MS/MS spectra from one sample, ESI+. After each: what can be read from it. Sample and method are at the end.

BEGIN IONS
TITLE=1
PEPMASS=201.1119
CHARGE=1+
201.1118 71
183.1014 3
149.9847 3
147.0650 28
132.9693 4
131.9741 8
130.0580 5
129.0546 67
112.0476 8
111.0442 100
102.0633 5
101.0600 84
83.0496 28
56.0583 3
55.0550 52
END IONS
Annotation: Composition C10H17O4+; not identified further. (p = 1.00). RT = 161 s.
Peak assignments: 55.0550: C4H7+; 83.0496: C5H7O+; 101.0600: C5H9O2+; 111.0442: C6H7O2+ (C4H10O2 lost); 129.0546: C6H9O3+ (C4H8O lost); 147.0650: C6H11O4+ (C4H6 lost); 201.1118: C10H17O4+ precursor

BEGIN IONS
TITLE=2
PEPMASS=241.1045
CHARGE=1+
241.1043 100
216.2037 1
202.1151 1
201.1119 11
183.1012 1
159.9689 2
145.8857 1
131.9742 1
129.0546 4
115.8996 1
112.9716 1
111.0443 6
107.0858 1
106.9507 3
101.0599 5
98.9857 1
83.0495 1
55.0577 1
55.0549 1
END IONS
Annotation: C10H18NaO5+; most likely C10H18O5 as [M+Na]+. No structure assigned. Another ion of the same compound would help confirm this. (p = 0.92). RT = 161 s.
Peak assignments: 55.0549: C4H7+; 83.0495: C5H7O+; 101.0599: C5H9O2+; 107.0858: C8H11+; 111.0443: C6H7O2+; 129.0546: C6H9O3+; 183.1012: C10H15O3+ (H3NaO2 lost); 201.1119: C10H17O4+ (HNaO lost); 241.1043: C10H18NaO5+ precursor

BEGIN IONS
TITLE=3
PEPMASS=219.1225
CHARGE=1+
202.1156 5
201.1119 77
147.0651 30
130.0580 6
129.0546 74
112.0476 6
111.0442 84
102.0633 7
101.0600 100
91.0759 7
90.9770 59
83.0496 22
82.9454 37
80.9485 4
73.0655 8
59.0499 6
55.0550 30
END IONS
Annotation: C10H19O5+; most likely C10H18O5 as [M+H]+. No structure assigned. (p = 0.92). RT = 162 s.
Peak assignments: 55.0550: C4H7+; 59.0499: C3H7O+; 73.0655: C4H9O+; 83.0496: C5H7O+; 91.0759: C4H11O2+; 101.0600: C5H9O2+; 111.0442: C6H7O2+; 129.0546: C6H9O3+ (C4H10O2 lost); 147.0651: C6H11O4+ (C4H8O lost); 201.1119: C10H17O4+ (H2O lost)

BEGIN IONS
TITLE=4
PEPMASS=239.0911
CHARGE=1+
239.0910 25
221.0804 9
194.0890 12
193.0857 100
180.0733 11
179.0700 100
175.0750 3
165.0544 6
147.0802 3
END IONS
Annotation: Level 3: related to the [M+H]+ ion of Divaric acid, CCCc1cc(O)cc(O)c1C(=O)O, with +C2H2O (+42.0106 Da). That gives C12H14O5 ([M+H]+). The link is tentative. RT = 169 s.
Peak assignments: 147.0802: C10H11O+ (C2H4O4 lost); 165.0544: C9H9O3+ (C3H6O2 lost); 175.0750: C11H11O2+ (CH2O2 + H2O lost); 179.0700: C10H11O3+ (C2H4O2 lost); 193.0857: C11H13O3+ (CH2O2 lost); 221.0804: C12H13O4+ (H2O lost); 239.0910: C12H15O5+ precursor

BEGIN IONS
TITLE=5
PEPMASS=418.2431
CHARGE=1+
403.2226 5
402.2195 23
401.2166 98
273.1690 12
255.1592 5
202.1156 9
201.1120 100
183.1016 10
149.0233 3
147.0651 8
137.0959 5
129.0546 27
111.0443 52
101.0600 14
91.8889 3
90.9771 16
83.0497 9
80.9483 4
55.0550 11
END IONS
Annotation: Composition C20H36NO8+; not identified further. (p = 1.00). RT = 289 s.
Peak assignments: 55.0550: C4H7+; 83.0497: C5H7O+; 101.0600: C5H9O2+; 111.0443: C6H7O2+; 129.0546: C6H9O3+; 137.0959: C9H13O+; 147.0651: C6H11O4+; 183.1016: C10H15O3+; 201.1120: C10H17O4+; 255.1592: C14H23O4+; 273.1690: C14H25O5+; 401.2166: C20H33O8+ (NH3 lost)

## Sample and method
Organism or sample type: Homo sapiens
MS platform: Q Exactive
Study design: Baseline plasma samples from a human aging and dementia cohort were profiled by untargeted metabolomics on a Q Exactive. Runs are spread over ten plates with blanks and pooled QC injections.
This injection: material: blood plasma
Project: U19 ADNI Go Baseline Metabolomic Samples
